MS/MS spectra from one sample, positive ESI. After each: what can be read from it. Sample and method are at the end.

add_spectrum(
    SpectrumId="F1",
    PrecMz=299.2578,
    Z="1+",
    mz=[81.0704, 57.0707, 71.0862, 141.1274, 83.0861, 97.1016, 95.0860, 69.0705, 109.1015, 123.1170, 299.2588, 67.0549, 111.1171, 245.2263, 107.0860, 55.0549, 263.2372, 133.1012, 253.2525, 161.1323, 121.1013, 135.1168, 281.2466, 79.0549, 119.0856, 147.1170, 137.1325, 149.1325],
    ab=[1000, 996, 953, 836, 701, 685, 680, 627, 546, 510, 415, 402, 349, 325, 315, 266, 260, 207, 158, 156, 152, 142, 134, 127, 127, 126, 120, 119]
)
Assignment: Composition C18H35O3+; not identified further. Class: Fatty Acyls. (p = 1.00). RT = 6.6 min.
Fragment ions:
  55.0549 = C4H7+
  57.0707 = C4H9+
  67.0549 = C5H7+
  69.0705 = C5H9+
  71.0862 = C5H11+
  79.0549 = C6H7+
  81.0704 = C6H9+
  83.0861 = C6H11+
  95.0860 = C7H11+
  97.1016 = C7H13+
  107.0860 = C8H11+
  109.1015 = C8H13+
  111.1171 = C8H15+
  119.0856 = C9H11+
  121.1013 = C9H13+
  123.1170 = C9H15+
  133.1012 = C10H13+
  135.1168 = C10H15+
  137.1325 = C10H17+
  141.1274 = C9H17O+
  147.1170 = C11H15+
  149.1325 = C11H17+
  161.1323 = C12H17+
  245.2263 = C18H29+ loss of 3 H2O
  253.2525 = C17H33O+ loss of CH2O2
  263.2372 = C18H31O+ loss of 2 H2O
  299.2588 = C18H35O3+ (precursor)

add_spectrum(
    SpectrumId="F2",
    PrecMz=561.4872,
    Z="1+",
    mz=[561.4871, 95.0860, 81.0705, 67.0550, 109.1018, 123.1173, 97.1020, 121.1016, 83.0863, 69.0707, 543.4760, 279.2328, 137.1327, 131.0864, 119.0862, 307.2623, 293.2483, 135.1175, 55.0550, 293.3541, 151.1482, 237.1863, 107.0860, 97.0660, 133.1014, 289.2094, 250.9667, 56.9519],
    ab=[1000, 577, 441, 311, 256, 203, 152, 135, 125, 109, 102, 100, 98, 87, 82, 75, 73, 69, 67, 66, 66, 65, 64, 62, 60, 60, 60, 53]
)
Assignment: Composition C36H65O4+; not identified further. (p = 1.00). RT = 6.5 min.
Structure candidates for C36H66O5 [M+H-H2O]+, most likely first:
  CCCCCCC(O)CC=CCCCCCCCC(=O)OC(=O)CCCCCCCC=CCC(O)CCCCCC (0.04)
  CCCCCC=CCC(CCCCCCCCC(=O)O)OC(CC=CCCCCC)CCCCCCCCC(=O)O (0.04)
  CCCCCCC(CC=CCCCCCCCC(=O)O)OC(CC=CCCCCCCCC(=O)O)CCCCCC (0.04)
  CCCCCCC(O)CC=CCCCCCCCC(=O)OC(CC=CCCCCCCCC(=O)O)CCCCCC (0.03)
  not listed (0.85)
Fragment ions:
  55.0550 = C4H7+
  67.0550 = C5H7+
  69.0707 = C5H9+
  81.0705 = C6H9+
  83.0863 = C6H11+
  95.0860 = C7H11+
  97.1020 = C7H13+
  107.0860 = C8H11+
  109.1018 = C8H13+
  119.0862 = C9H11+
  121.1016 = C9H13+
  123.1173 = C9H15+
  131.0864 = C10H11+
  133.1014 = C10H13+
  135.1175 = C10H15+
  137.1327 = C10H17+
  151.1482 = C11H19+
  237.1863 = C15H25O2+
  279.2328 = C18H31O2+
  293.2483 = C19H33O2+
  561.4871 = C36H65O4+ (precursor)

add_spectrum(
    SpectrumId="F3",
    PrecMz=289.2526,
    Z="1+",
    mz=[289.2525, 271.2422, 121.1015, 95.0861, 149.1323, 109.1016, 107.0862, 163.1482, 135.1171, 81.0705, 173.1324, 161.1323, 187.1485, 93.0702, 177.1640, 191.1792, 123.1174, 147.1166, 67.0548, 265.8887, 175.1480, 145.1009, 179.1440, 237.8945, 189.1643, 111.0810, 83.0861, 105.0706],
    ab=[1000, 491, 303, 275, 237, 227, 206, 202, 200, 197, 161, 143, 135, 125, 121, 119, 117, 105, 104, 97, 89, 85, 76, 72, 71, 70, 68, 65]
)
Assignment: Composition C20H33O+; not identified further. (p = 1.00). RT = 6.5 min.
Fragment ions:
  67.0548 = C5H7+
  81.0705 = C6H9+
  83.0861 = C6H11+
  93.0702 = C7H9+
  95.0861 = C7H11+
  105.0706 = C8H9+
  107.0862 = C8H11+
  109.1016 = C8H13+
  111.0810 = C7H11O+
  121.1015 = C9H13+
  123.1174 = C9H15+
  135.1171 = C10H15+
  145.1009 = C11H13+
  147.1166 = C11H15+
  149.1323 = C11H17+
  161.1323 = C12H17+
  163.1482 = C12H19+
  173.1324 = C13H17+
  175.1480 = C13H19+
  177.1640 = C13H21+
  179.1440 = C12H19O+
  187.1485 = C14H19+
  189.1643 = C14H21+
  191.1792 = C14H23+ loss of C6H10O
  271.2422 = C20H31+ loss of H2O
  289.2525 = C20H33O+ (precursor)

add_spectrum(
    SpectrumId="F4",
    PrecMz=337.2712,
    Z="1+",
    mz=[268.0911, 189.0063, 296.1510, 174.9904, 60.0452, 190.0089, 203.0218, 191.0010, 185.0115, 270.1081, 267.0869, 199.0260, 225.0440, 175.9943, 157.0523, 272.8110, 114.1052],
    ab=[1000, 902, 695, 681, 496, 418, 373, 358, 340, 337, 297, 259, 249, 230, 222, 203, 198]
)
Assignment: Unassigned. RT = 6.5 min

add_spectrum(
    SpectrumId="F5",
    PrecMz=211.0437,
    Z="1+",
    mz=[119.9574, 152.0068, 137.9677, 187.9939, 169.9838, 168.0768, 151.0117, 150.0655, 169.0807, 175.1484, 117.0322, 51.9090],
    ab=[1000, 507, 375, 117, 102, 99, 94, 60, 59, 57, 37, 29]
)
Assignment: Unknown. RT = 6.6 min

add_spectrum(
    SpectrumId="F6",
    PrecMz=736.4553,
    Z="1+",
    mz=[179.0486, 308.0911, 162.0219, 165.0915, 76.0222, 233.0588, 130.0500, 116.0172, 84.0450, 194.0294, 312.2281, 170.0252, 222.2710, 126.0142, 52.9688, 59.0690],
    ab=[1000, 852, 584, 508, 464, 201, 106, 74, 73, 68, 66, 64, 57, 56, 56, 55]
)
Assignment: Composition C39H66N3O8S+; not identified further. (p = 0.96). RT = 6.5 min.
Fragment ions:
  76.0222 = C2H6NS+
  84.0450 = C4H6NO+
  116.0172 = C4H6NOS+
  130.0500 = C5H8NO3+
  162.0219 = C5H8NO3S+
  165.0915 = C10H13O2+
  194.0294 = C5H8NO7+
  308.0911 = C10H18N3O6S+
  312.2281 = C16H30N3O3+

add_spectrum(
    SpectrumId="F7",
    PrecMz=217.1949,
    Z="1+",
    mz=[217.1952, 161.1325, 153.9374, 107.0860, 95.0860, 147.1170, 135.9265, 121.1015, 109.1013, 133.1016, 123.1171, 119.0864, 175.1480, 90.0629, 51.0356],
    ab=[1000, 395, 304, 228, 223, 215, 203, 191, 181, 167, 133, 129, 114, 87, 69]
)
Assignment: Composition C16H25+; not identified further. (p = 1.00). RT = 6.6 min.
Fragment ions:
  95.0860 = C7H11+
  107.0860 = C8H11+
  109.1013 = C8H13+
  119.0864 = C9H11+ loss of C7H14
  121.1015 = C9H13+ loss of C7H12
  123.1171 = C9H15+ loss of C7H10
  133.1016 = C10H13+ loss of C6H12
  147.1170 = C11H15+ loss of C5H10
  161.1325 = C12H17+ loss of C4H8
  175.1480 = C13H19+ loss of C3H6
  217.1952 = C16H25+ (precursor)

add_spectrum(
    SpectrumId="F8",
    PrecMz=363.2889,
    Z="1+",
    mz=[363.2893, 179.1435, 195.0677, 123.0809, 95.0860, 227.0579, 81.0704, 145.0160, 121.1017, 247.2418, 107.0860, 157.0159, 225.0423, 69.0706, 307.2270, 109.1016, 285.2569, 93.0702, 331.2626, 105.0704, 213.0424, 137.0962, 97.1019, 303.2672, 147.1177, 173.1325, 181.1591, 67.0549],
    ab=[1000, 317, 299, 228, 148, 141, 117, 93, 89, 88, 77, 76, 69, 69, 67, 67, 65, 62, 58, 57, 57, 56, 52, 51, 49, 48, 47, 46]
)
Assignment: Composition C23H39O3+; not identified further. (p = 0.92). RT = 6.6 min.
Structure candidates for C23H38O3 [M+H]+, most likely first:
  CC(=O)OC1CCC2C3CCC4C(C)(C)C(O)CCC4(C)C3CCC12C (0.07)
  CCC1(O)CCC2C3CCC4CC(OC(C)=O)CCC4(C)C3CCC21C (0.04)
  CC(=O)OC1CCC2(C)C(CCC3C2CCC2(C)C(C(C)O)CCC32)C1 (0.03)
  not listed (0.86)
Fragment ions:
  67.0549 = C5H7+
  69.0706 = C5H9+
  81.0704 = C6H9+
  93.0702 = C7H9+
  95.0860 = C7H11+
  97.1019 = C7H13+
  105.0704 = C8H9+
  107.0860 = C8H11+
  109.1016 = C8H13+
  121.1017 = C9H13+
  123.0809 = C8H11O+
  137.0962 = C9H13O+
  147.1177 = C11H15+
  173.1325 = C13H17+
  179.1435 = C12H19O+
  181.1591 = C12H21O+
  247.2418 = C18H31+
  307.2270 = C19H31O3+ loss of C4H8
  363.2893 = C23H39O3+ (precursor)

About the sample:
Species: Homo sapiens
Mass spectrometer: Q Exactive
Sample metadata: time: visit T3; clinical group: rheumatoid arthritis; extract: methanol-water (1:1); method: C18 reverse phase, ESI positive, Q Exactive; treatment: anti-inflammatory diet; material: feces
Project: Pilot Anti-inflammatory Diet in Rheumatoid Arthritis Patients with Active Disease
